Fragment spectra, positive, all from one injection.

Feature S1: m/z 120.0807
DOMINANT (above 50% of base peak)	120.0808 [C8H10N+ precursor]
MINOR (4-15%)	103.0542 [C8H7+ (loss of NH3)]
TRACE (below 4%)	74.0601,92.0495 [C6H6N+ (loss of C2H4)]
Call: Composition C8H10N+; not identified further. (p = 0.98).

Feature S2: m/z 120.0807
DOMINANT (above 50% of base peak)	120.0808 [C8H10N+ precursor]
MINOR (4-15%)	103.0542 [C8H7+ (loss of NH3)]
TRACE (below 4%)	74.0601,92.0495 [C6H6N+ (loss of C2H4)],93.0699 [C7H9+ (loss of HCN)]
Call: Composition C8H10N+; not identified further. Possibly formed in the source. (p = 1.00).

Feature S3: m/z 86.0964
DOMINANT (above 50% of base peak)	86.0964 [C5H12N+ precursor]
MAJOR (15-50%)	69.0699 [C5H9+ (loss of NH3)]
MINOR (4-15%)	44.0495 [C2H6N+ (loss of C3H6)],69.0335
Call: Composition C5H12N+; not identified further. Possibly formed in the source. (p = 1.00).

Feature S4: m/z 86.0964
DOMINANT (above 50% of base peak)	86.0965 [C5H12N+ precursor]
MAJOR (15-50%)	69.0335,69.0699 [C5H9+ (loss of NH3)]
MINOR (4-15%)	44.0495 [C2H6N+ (loss of C3H6)]
Call: Composition C5H12N+; not identified further. Possibly formed in the source. (p = 1.00).

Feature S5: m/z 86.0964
DOMINANT (above 50% of base peak)	86.0964 [C5H12N+ precursor]
MAJOR (15-50%)	69.0699 [C5H9+ (loss of NH3)]
MINOR (4-15%)	44.0495 [C2H6N+ (loss of C3H6)],69.0335
Call: Composition C5H12N+; not identified further. Possibly formed in the source. (p = 1.00).

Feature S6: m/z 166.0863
DOMINANT (above 50% of base peak)	120.0808 [C8H10N+ (loss of CH2O2)]
MAJOR (15-50%)	166.0863 [C9H12NO2+ precursor]
TRACE (below 4%)	121.0842,131.0491 [C9H7O+ (loss of H2O + NH3)],149.0597 [C9H9O2+ (loss of NH3)]
Call: Neutral formula C9H11NO2 ([M+H]+); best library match Phenylalanine, SMILES NC(Cc1ccccc1)C(=O)O. Regioisomers cannot be ruled out by MS2. Class: Carboxylic acids and derivatives.

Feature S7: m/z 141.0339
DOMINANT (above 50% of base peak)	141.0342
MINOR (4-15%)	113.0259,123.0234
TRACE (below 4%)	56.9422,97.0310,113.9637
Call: Not annotated.

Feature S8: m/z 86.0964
DOMINANT (above 50% of base peak)	86.0964 [C5H12N+ precursor]
MAJOR (15-50%)	69.0699 [C5H9+ (loss of NH3)]
MINOR (4-15%)	44.0495 [C2H6N+ (loss of C3H6)],69.0335
Call: Composition C5H12N+; not identified further. Possibly formed in the source. (p = 1.00).

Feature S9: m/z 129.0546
DOMINANT (above 50% of base peak)	43.0178 [C2H3O+ (loss of C4H6O2)],68.9971 [C3HO2+ (loss of C3H8O)],84.0444,129.0546 [C6H9O3+ precursor]
MAJOR (15-50%)	83.0491 [C5H7O+ (loss of CH2O2)],111.0440 [C6H7O2+ (loss of H2O)]
MINOR (4-15%)	55.0542 [C4H7+ (loss of C2H2O3)],84.0809,87.0075 [C3H3O3+ (loss of C3H6)],87.0440 [C4H7O2+ (loss of C2H2O)],111.0075
Call: Composition C6H9O3+; not identified further. (p = 0.99).

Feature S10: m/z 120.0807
DOMINANT (above 50% of base peak)	120.0807 [C8H10N+ precursor]
MINOR (4-15%)	74.0601,92.0495 [C6H6N+ (loss of C2H4)],103.0542 [C8H7+ (loss of NH3)]
Call: Composition C8H10N+; not identified further. (p = 0.98).

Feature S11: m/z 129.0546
DOMINANT (above 50% of base peak)	43.0179 [C2H3O+ (loss of C4H6O2)],68.9972 [C3HO2+ (loss of C3H8O)],84.0445
MINOR (4-15%)	55.0543 [C4H7+ (loss of C2H2O3)],83.0491 [C5H7O+ (loss of CH2O2)],84.0808,87.0077 [C3H3O3+ (loss of C3H6)],111.0442 [C6H7O2+ (loss of H2O)],129.0547 [C6H9O3+ precursor]
Call: Composition C6H9O3+; not identified further. (p = 0.99).

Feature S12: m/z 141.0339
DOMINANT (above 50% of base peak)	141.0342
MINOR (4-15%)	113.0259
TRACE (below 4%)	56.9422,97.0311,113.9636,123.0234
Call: No confident match or formula.

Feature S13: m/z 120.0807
DOMINANT (above 50% of base peak)	120.0808 [C8H10N+ precursor]
MINOR (4-15%)	103.0543 [C8H7+ (loss of NH3)]
TRACE (below 4%)	91.0542 [C7H7+ (loss of CH3N)],93.0699 [C7H9+ (loss of HCN)]
Call: Composition C8H10N+; not identified further. Possibly formed in the source. (p = 1.00).

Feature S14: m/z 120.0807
DOMINANT (above 50% of base peak)	120.0808 [C8H10N+ precursor]
MINOR (4-15%)	103.0542 [C8H7+ (loss of NH3)]
TRACE (below 4%)	74.0601,93.0699 [C7H9+ (loss of HCN)]
Call: Composition C8H10N+; not identified further. Possibly formed in the source. (p = 1.00).

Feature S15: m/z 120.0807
DOMINANT (above 50% of base peak)	120.0808 [C8H10N+ precursor]
MINOR (4-15%)	74.0601,92.0495 [C6H6N+ (loss of C2H4)]
Call: Composition C8H10N+; not identified further. (p = 0.97).

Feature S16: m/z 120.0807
DOMINANT (above 50% of base peak)	120.0807 [C8H10N+ precursor]
MINOR (4-15%)	103.0541 [C8H7+ (loss of NH3)]
TRACE (below 4%)	74.0600,92.0494 [C6H6N+ (loss of C2H4)],93.0698 [C7H9+ (loss of HCN)]
Call: Composition C8H10N+; not identified further. Possibly formed in the source. (p = 1.00).

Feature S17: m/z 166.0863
DOMINANT (above 50% of base peak)	120.0808 [C8H10N+ (loss of CH2O2)]
MAJOR (15-50%)	166.0863 [C9H12NO2+ precursor]
TRACE (below 4%)	131.0493,149.0600
Call: Ion C9H12NO2+, likely [M+H]+ of C9H11NO2; structure open. (p = 0.98).
Structure candidates, most likely first: 0.22 Phenylalanine, NC(Cc1ccccc1)C(=O)O as [M+H]+ | 0.06 Cinnamic acid, O=C(O)C=Cc1ccccc1 as [M+NH4]+ | 0.72 none of these

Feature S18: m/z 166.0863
DOMINANT (above 50% of base peak)	120.0808 [C8H10N+ (loss of CH2O2)]
MAJOR (15-50%)	166.0863 [C9H12NO2+ precursor]
TRACE (below 4%)	131.0493 [C9H7O+ (loss of H2O + NH3)],149.0599 [C9H9O2+ (loss of NH3)]
Call: C9H11NO2, seen as [M+H]+. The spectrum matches Phenylalanine, OC(=O)C(N)Cc1ccccc1 (MSI level 2). Compound class: Organic acids and derivatives > Carboxylic acids and derivatives.

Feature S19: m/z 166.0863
DOMINANT (above 50% of base peak)	120.0808 [C8H10N+ (loss of CH2O2)]
MAJOR (15-50%)	166.0864 [C9H12NO2+ precursor]
TRACE (below 4%)	131.0493 [C9H7O+ (loss of H2O + NH3)],149.0599 [C9H9O2+ (loss of NH3)]
Call: Level 2: Phenylalanine | C9H11NO2 | [M+H]+ | NC(Cc1ccccc1)C(=O)O. Compound class: Carboxylic acids and derivatives.

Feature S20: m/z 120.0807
DOMINANT (above 50% of base peak)	120.0808 [C8H10N+ precursor]
MINOR (4-15%)	103.0542 [C8H7+ (loss of NH3)]
TRACE (below 4%)	74.0601,92.0495 [C6H6N+ (loss of C2H4)],93.0700 [C7H9+ (loss of HCN)],102.0549
Call: Composition C8H10N+; not identified further. Possibly formed in the source. (p = 1.00).

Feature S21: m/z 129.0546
DOMINANT (above 50% of base peak)	43.0179 [C2H3O+ (loss of C4H6O2)],68.9971 [C3HO2+ (loss of C3H8O)],84.0444,129.0546 [C6H9O3+ precursor]
MAJOR (15-50%)	83.0492 [C5H7O+ (loss of CH2O2)],87.0078 [C3H3O3+ (loss of C3H6)],111.0442 [C6H7O2+ (loss of H2O)]
MINOR (4-15%)	84.0808,111.0081
Call: Composition C6H9O3+; not identified further. (p = 0.99).

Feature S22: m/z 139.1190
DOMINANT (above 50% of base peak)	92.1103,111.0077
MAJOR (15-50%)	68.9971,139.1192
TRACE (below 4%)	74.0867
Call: Unknown.

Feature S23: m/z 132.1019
DOMINANT (above 50% of base peak)	86.0965 [C5H12N+ (loss of CH2O2)]
MAJOR (15-50%)	132.1020 [C6H14NO2+ precursor]
TRACE (below 4%)	69.0699
Call: Composition C6H14NO2+; not identified further. Class: Carboxylic acids and derivatives. (p = 1.00).

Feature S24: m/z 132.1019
DOMINANT (above 50% of base peak)	86.0965 [C5H12N+ (loss of CH2O2)]
MAJOR (15-50%)	132.1020 [C6H14NO2+ precursor]
TRACE (below 4%)	69.0699
Call: Ion C6H14NO2+, likely [M+H]+ of C6H13NO2; structure open. Class: Carboxylic acids and derivatives. (p = 0.99).
Structure candidates for C6H13NO2 [M+H]+, most likely first: 0.10 2-(propylamino)propanoic acid, CCCNC(C)C(=O)O | 0.09 Leucine, CC(C)CC(N)C(=O)O | 0.81 none of these

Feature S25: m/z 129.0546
DOMINANT (above 50% of base peak)	43.0179 [C2H3O+ (loss of C4H6O2)],68.9972 [C3HO2+ (loss of C3H8O)],84.0444
MAJOR (15-50%)	83.0492 [C5H7O+ (loss of CH2O2)],87.0077 [C3H3O3+ (loss of C3H6)],111.0441 [C6H7O2+ (loss of H2O)],129.0547 [C6H9O3+ precursor]
Call: Composition C6H9O3+; not identified further. (p = 0.99).

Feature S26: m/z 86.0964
DOMINANT (above 50% of base peak)	86.0965 [C5H12N+ precursor]
MAJOR (15-50%)	69.0699 [C5H9+ (loss of NH3)]
MINOR (4-15%)	44.0495 [C2H6N+ (loss of C3H6)],69.0335
Call: Composition C5H12N+; not identified further. Possibly formed in the source. (p = 1.00).

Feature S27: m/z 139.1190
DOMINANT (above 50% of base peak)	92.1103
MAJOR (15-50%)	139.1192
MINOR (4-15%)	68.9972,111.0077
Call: Not annotated.

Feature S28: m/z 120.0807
DOMINANT (above 50% of base peak)	120.0808 [C8H10N+ precursor]
TRACE (below 4%)	93.0699 [C7H9+ (loss of HCN)],103.0542 [C8H7+ (loss of NH3)]
Call: Composition C8H10N+; not identified further. Possibly formed in the source. (p = 1.00).

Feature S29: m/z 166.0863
DOMINANT (above 50% of base peak)	120.0808 [C8H10N+ (loss of CH2O2)]
MAJOR (15-50%)	166.0864 [C9H12NO2+ precursor]
TRACE (below 4%)	131.0491 [C9H7O+ (loss of H2O + NH3)],149.0598 [C9H9O2+ (loss of NH3)]
Call: Level 2: Phenylalanine | C9H11NO2 | [M+H]+ | NC(Cc1ccccc1)C(=O)O. (Organic acids and derivatives > Carboxylic acids and derivatives).

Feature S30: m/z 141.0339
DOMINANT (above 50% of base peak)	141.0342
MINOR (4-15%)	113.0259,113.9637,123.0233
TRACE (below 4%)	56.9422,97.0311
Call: Not annotated.
